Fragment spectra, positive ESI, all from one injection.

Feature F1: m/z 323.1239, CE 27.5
98.061 (0.029)[C5H8NO+] 140.071 (0.027)[C7H10NO2+] 156.066 (0.039)[C7H10NO3+] 177.054 (0.057)[C10H9O3+] 184.061 (0.120)[C8H10NO4+]
218.081 (0.030)[C12H12NO3+] 232.097 (0.041)[C13H14NO3+ (C2H5NO3 lost)] 236.092 (0.060)[C12H14NO4+ (C3H5NO2 lost)] 259.108 (0.083)[C14H15N2O3+ (CH2O2 + H2O lost)] 260.092 (0.080)[C14H14NO4+ (CH5NO2 lost)]
264.086 (0.046)[C13H14NO5+ (C2H5NO lost)] 277.118 (0.078)[C14H17N2O4+ (CH2O2 lost)] 278.102 (0.092)[C14H16NO5+ (CH3NO lost)] 281.113 (0.156)[C13H17N2O5+ (C2H2O lost)] 288.087 (0.046)[C15H14NO5+ (H2O + NH3 lost)]
305.114 (0.120)[C15H17N2O5+ (H2O lost)] 306.097 (0.074)[C15H16NO6+ (NH3 lost)] 323.124 (1.000)[C15H19N2O6+ (precursor)]
Assignment: Ion formula C15H19N2O6+; adduct and structure open. Estimated probability 1.00.

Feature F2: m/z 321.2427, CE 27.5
67.055 (0.351)[C5H7+] 71.086 (0.334)[C5H11+] 79.055 (0.297)[C6H7+] 81.071 (0.389)[C6H9+] 83.086 (0.259)[C6H11+]
91.055 (0.274)[C7H7+] 93.071 (0.486)[C7H9+] 95.086 (0.296)[C7H11+] 107.086 (0.280)[C8H11+] 111.081 (0.394)[C7H11O+]
119.086 (0.294)[C9H11+] 121.102 (0.258)[C9H13+] 131.086 (0.299)[C10H11+] 159.117 (0.286)[C12H15+] 173.132 (0.297)[C13H17+]
285.221 (0.280)[C20H29O+ (2 H2O lost)] 303.232 (1.000)[C20H31O2+ (H2O lost)] 321.242 (0.830)[C20H33O3+ (precursor)]
Assignment: Ion formula C20H33O3+; adduct and structure open. Estimated probability 1.00.

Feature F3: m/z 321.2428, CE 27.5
67.055 (0.286)[C5H7+] 71.086 (1.000)[C5H11+] 79.055 (0.217)[C6H7+] 81.071 (0.261)[C6H9+] 91.055 (0.272)[C7H7+]
93.070 (0.283)[C7H9+] 97.065 (0.238)[C6H9O+] 99.081 (0.528)[C6H11O+] 105.070 (0.265)[C8H9+] 119.086 (0.239)[C9H11+]
145.102 (0.271)[C11H13+] 171.117 (0.672)[C13H15+] 187.149 (0.274)[C14H19+] 189.127 (0.217)[C13H17O+] 205.159 (0.210)[C14H21O+]
219.175 (0.323)[C15H23O+] 285.222 (0.272)[C20H29O+ (2 H2O lost)] 303.232 (0.308)[C20H31O2+ (H2O lost)]
Assignment: Ion formula C20H33O3+; adduct and structure open. Estimated probability 1.00.

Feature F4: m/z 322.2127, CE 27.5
72.082 (0.439)[C4H10N+] 112.112 (0.050)[C7H14N+] 129.139 (0.097)[C7H17N2+] 145.029 (0.276)[C9H5O2+] 177.055 (1.000)[C10H9O3+]
234.113 (0.476)[C13H16NO3+ (C4H12N2 lost)] 251.139 (0.078)[C13H19N2O3+ (C4H9N lost)] 305.186 (0.150)[C17H25N2O3+ (NH3 lost)] 322.213 (0.550)[C17H28N3O3+ (precursor)]
Assignment: C17H28N3O3+; most likely C17H27N3O3 as [M+H]+. No structure assigned. Class: Phenols. Estimated probability 0.99.
Ranked candidates for C17H27N3O3 [M+H]+: COc1cc(C=CC(=O)NCCCNCCCCN)ccc1O (in silico) (0.18) | COc1cc(C=CC(=O)NCCCCNCCCN)ccc1O (0.16) | other (0.66)

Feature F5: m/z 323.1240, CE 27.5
140.071 (0.032)[C7H10NO2+] 145.029 (0.034)[C9H5O2+] 156.066 (0.031)[C7H10NO3+] 177.055 (0.104)[C10H9O3+] 184.060 (0.124)[C8H10NO4+]
218.081 (0.029)[C12H12NO3+] 232.098 (0.031)[C13H14NO3+ (C2H5NO3 lost)] 236.092 (0.049)[C12H14NO4+ (C3H5NO2 lost)] 259.108 (0.075)[C14H15N2O3+ (CH2O2 + H2O lost)] 260.091 (0.081)[C14H14NO4+ (CH5NO2 lost)]
264.086 (0.042) 277.118 (0.098)[C14H17N2O4+ (CH2O2 lost)] 278.102 (0.102)[C14H16NO5+ (CH3NO lost)] 281.113 (0.148)[C13H17N2O5+ (C2H2O lost)] 288.087 (0.053)[C15H14NO5+ (H2O + NH3 lost)]
305.114 (0.137)[C15H17N2O5+ (H2O lost)] 306.097 (0.057)[C15H16NO6+ (NH3 lost)] 323.124 (1.000)[C15H19N2O6+ (precursor)]
Assignment: Ion formula C15H19N2O6+; adduct and structure open. Estimated probability 1.00.

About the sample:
Source given for the study: Selaginella moellendorffii
Mass spectrometer: Q Exactive
Title: Reference metabolome of Selaginella moellendorffii, several tissues, redundant spectra removed
